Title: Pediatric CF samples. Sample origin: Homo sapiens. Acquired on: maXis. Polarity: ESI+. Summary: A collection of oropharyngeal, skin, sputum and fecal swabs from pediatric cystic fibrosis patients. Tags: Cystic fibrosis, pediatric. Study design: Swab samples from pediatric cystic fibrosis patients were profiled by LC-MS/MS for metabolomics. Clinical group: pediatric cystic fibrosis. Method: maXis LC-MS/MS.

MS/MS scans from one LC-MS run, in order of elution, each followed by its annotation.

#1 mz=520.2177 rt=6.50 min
99.0439:26 105.0335:145[C7H5O+] 149.0595:999[C9H9O2+] 150.0638:65 184.0727:150[C9H12O4+•] 193.0836:56 337.1250:38
Likely formula C26H30O10 ([M+NH4]+, ion C26H34NO10+). (p = 0.97).
Ranked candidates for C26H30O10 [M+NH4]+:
  O=C(CCC(=O)OCCOCCOC(=O)c1ccccc1)OCCOCCOC(=O)c1ccccc1 (in silico): 23%
  not listed: 77%

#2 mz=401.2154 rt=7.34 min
113.0222:57[C5H5O3+] 123.0072:800 124.0110:67 125.0227:67[C6H5O3+] 141.0173:999[C6H5O4+] 142.0225:93 159.0279:269[C6H7O5+] 169.0127:329[C7H5O5+] 187.0233:277[C7H7O6+] 197.0081:49[C8H5O6+]
Likely formula C20H32O8 ([M+H]+, ion C20H33O8+). (p = 0.91)

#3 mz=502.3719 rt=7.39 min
121.0647:747[C8H9O+] 133.0854:183 135.0817:167 147.0808:200[C10H11O+] 165.0947:299 247.2051:999[C17H27O+] 291.2282:518 359.2065:245[C18H31O7+] 385.1752:196 485.3375:524
Ion formula C27H52NO7+; adduct and structure open. (p = 0.93).
Ranked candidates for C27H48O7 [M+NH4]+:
  CCCCCCCCCc1ccc(OCCOCCOCCOCCOCCOCCO)cc1: 38%
  CCCCCCCCCc1ccccc1OCCOCCOCCOCCOCCOCCO: 23%
  not listed: 39%

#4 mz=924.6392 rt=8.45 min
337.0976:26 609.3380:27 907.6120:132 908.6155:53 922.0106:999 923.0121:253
Not annotated.

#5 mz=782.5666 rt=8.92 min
86.0987:74 146.9814:251[C2H5NaO4P+] 184.0737:999 309.2830:59 577.5126:99[C35H70NaO4+] 599.4985:287 600.5026:72 723.4923:212[C39H73NaO8P+ (C3H9N lost)] 724.4909:67 782.5596:359[C42H82NNaO8P+ precursor]
Ion formula C42H82NNaO8P+; adduct and structure open. (p = 0.97)

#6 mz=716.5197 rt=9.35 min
97.0975:93 133.1037:100 184.0735:501[C5H15NO4P+] 193.1422:98[C9H21O4+] 245.1347:91 313.2722:121[C19H37O3+] 556.4525:111 575.5045:999[C37H67O4+] 576.4930:219 714.4865:109
Ion formula C39H75NO8P+; adduct and structure open. Likely class: Glycerophospholipids. (p = 1.00)

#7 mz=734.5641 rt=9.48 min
87.0440:119[C4H7O2+] 133.0851:78 184.0725:999[C5H15NO4P+] 343.2578:87 431.2283:83 556.4908:87[C33H66NO5+] 591.5220:145 731.4879:146 732.4986:102 734.5656:145[C40H81NO8P+ precursor]
Lipid: PC 32:0 (C40H80NO8P, [M+H]+).

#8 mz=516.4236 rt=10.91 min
93.0710:68 109.1013:157[C8H13+] 127.1112:488[C8H15O+] 155.1424:261[C10H19O+] 249.1139:77 251.1685:67 327.2522:595[C19H35O4+] 355.2818:999[C21H39O4+] 356.2899:191 513.3779:72
Likely formula C29H54O6 ([M+NH4]+, ion C29H58NO6+). Likely class: Glycerolipids. (p = 0.92)

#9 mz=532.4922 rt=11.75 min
149.1016:62 216.9228:74 227.1988:999[C14H27O2+] 228.2009:206 228.2451:65 229.2038:63 245.1468:59 262.1115:63 513.3785:59 529.4244:111
Likely formula C31H62O5 ([M+NH4]+, ion C31H66NO5+). (p = 0.94).
Ranked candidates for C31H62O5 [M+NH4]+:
  2-[2-(2-tridecoxyethoxy)ethoxy]ethyl dodecanoate, CCCCCCCCCCCCCOCCOCCOCCOC(=O)CCCCCCCCCCC: 49%
  not listed: 51%
